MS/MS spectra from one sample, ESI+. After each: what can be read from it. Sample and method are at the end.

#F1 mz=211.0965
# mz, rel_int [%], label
194.0814, 9, 
193.9304, 53, 
188.9251, 15, 
187.9171, 17, 
170.9140, 22, 
167.0704, 12, C9H11O3+
166.0864, 21, 
165.0549, 8, C9H9O3+
150.0630, 9, 
149.0598, 100, C9H9O2+
126.0552, 9, 
121.0649, 9, C8H9O+
113.9639, 9, 
111.0918, 13, 
110.0601, 7, 
105.0336, 55, C7H5O+
89.0597, 11, C4H9O2+
87.0441, 14, C4H7O2+
Interpretation: Ion formula C11H15O4+; adduct and structure open. (p = 0.98). Elutes at 1.2 min.
Possible structures for C11H14O4 [M+H]+ (probability): 14% 2-(2-Hydroxyethoxy)ethyl benzoate, O=C(OCCOCCO)c1ccccc1 | 86% none of these

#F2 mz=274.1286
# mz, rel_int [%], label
274.1288, 54, C12H20NO6+ (precursor)
239.0914, 47, C12H15O5+
221.0811, 40, C12H13O4+
212.0922, 33, C10H14NO4+
193.0864, 50, C11H13O3+
184.0970, 26, C9H14NO3+
181.0862, 26, C10H13O3+
179.1181, 24, 
178.1230, 100, C11H16NO+
166.0865, 28, C9H12NO2+
154.0862, 39, C8H12NO2+
112.0758, 33, C6H10NO+
111.0443, 29, C6H7O2+
109.0650, 29, C7H9O+
101.0598, 30, C5H9O2+
95.0493, 28, C6H7O+
86.0602, 26, C4H8NO+
81.0337, 26, C5H5O+
Interpretation: Ion formula C12H20NO6+; adduct and structure open. (p = 0.98). Elutes at 1.2 min.

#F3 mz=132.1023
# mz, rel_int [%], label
132.1022, 4, C6H14NO2+ (precursor)
122.0194, 4, 
115.0754, 5, C6H11O2+
114.0915, 4, C6H12NO+
113.9639, 40, 
106.9920, 4, 
99.0032, 3, 
97.0285, 4, 
90.9477, 16, 
88.0042, 5, 
87.0998, 5, 
87.0441, 4, C4H7O2+
86.0965, 100, C5H12N+
86.0601, 3, 
72.9374, 51, 
72.0811, 3, 
69.0702, 12, C5H9+
69.0338, 5, C4H5O+
Interpretation: C6H14NO2+; most likely C6H13NO2 as [M+H]+. No structure assigned. (p = 0.97). Elutes at 1.2 min.
Possible structures for C6H13NO2 [M+H]+ (probability): 22% Leucine, CC(C)CC(N)C(=O)O | 12% Isoleucine, CCC(C)C(N)C(=O)O | 5% Norleucine, CCCCC(N)C(=O)O | 61% none of these

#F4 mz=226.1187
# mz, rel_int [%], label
226.1188, 67, C10H16N3O3+ (precursor)
210.0764, 11, 
210.0399, 19, 
209.1114, 9, 
209.0812, 11, 
209.0564, 8, 
208.1084, 100, C10H14N3O2+
182.0816, 10, C9H12NO3+
180.1026, 6, 
167.0706, 7, C9H11O3+
163.0755, 6, 
149.0601, 7, C9H9O2+
140.0822, 17, C6H10N3O+
126.0553, 18, C6H8NO2+
123.0807, 6, C8H11O+
101.0598, 10, C5H9O2+
87.0441, 10, C4H7O2+
55.0547, 6, C4H7+
Interpretation: C10H16N3O3+; most likely C10H15N3O3 as [M+H]+. No structure assigned. (p = 0.92). Elutes at 1.2 min.

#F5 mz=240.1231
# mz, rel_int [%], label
240.1232, 100, C12H18NO4+ (precursor)
223.1436, 12, 
222.1126, 10, C12H16NO3+
211.9407, 13, 
195.1233, 12, 
194.0819, 10, C10H12NO3+
193.9306, 27, 
188.9249, 12, 
170.9142, 16, 
163.0753, 12, C10H11O2+
140.0710, 46, C7H10NO2+
137.0236, 11, C7H5O3+
133.0863, 15, C6H13O3+
105.0336, 10, C7H5O+
101.0598, 26, C5H9O2+
89.0598, 40, C4H9O2+
73.0287, 12, C3H5O2+
55.0548, 18, C4H7+
Interpretation: Ion formula C12H18NO4+; adduct and structure open. (p = 0.94). Elutes at 1.2 min.

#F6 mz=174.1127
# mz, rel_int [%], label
174.1126, 7, C8H16NO3+ (precursor)
159.1015, 5, 
157.1054, 6, 
157.0860, 15, C8H13O3+
156.1020, 73, C8H14NO2+
141.0914, 96, 
139.0757, 24, C8H11O2+
125.0028, 7, 
123.0807, 7, 
114.0915, 12, C6H12NO+
111.0806, 14, C7H11O+
106.9921, 5, 
97.0649, 100, C6H9O+
95.0856, 13, C7H11+
93.0699, 8, C7H9+
87.0441, 10, C4H7O2+
81.0701, 5, C6H9+
69.0702, 10, C5H9+
Interpretation: Ion formula C8H16NO3+; adduct and structure open. (p = 0.94). Elutes at 1.2 min.

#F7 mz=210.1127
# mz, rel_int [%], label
210.1128, 40, C11H16NO3+ (precursor)
193.9305, 39, 
192.1022, 14, C11H14NO2+
188.9249, 12, 
187.9172, 15, 
170.9141, 11, 
165.0550, 9, C9H9O3+
164.0708, 12, C9H10NO2+
149.0599, 100, C9H9O2+
140.0346, 16, C6H6NO3+
137.0603, 9, C8H9O2+
121.0651, 9, C8H9O+
113.9639, 8, 
110.0602, 9, C6H8NO+
109.0651, 8, C7H9O+
105.0337, 56, C7H5O+
99.0443, 10, C5H7O2+
87.0441, 23, C4H7O2+
Interpretation: Ion formula C11H16NO3+; adduct and structure open. (p = 0.93). Elutes at 1.3 min.

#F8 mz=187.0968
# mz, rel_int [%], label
169.0860, 51, C9H13O3+
163.9402, 49, 
153.0909, 22, 
151.0755, 50, C9H11O2+
141.0913, 34, C8H13O2+
141.0549, 100, C7H9O3+
128.9509, 23, 
125.0600, 90, C7H9O2+
123.0806, 58, C8H11O+
123.0444, 29, C7H7O2+
109.0650, 31, C7H9O+
105.9348, 32, 
105.0700, 24, C8H9+
101.0598, 28, C5H9O2+
100.0757, 23, 
95.0856, 32, C7H11+
81.0700, 29, C6H9+
55.9349, 35, 
Interpretation: The ion is best explained as C9H15O4+. Elutes at 1.3 min.

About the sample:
Source: Homo sapiens
Instrument: Q Exactive
Study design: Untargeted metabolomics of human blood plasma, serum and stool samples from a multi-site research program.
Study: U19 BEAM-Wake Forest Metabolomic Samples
Tags: Serum, Plasma, Fecal
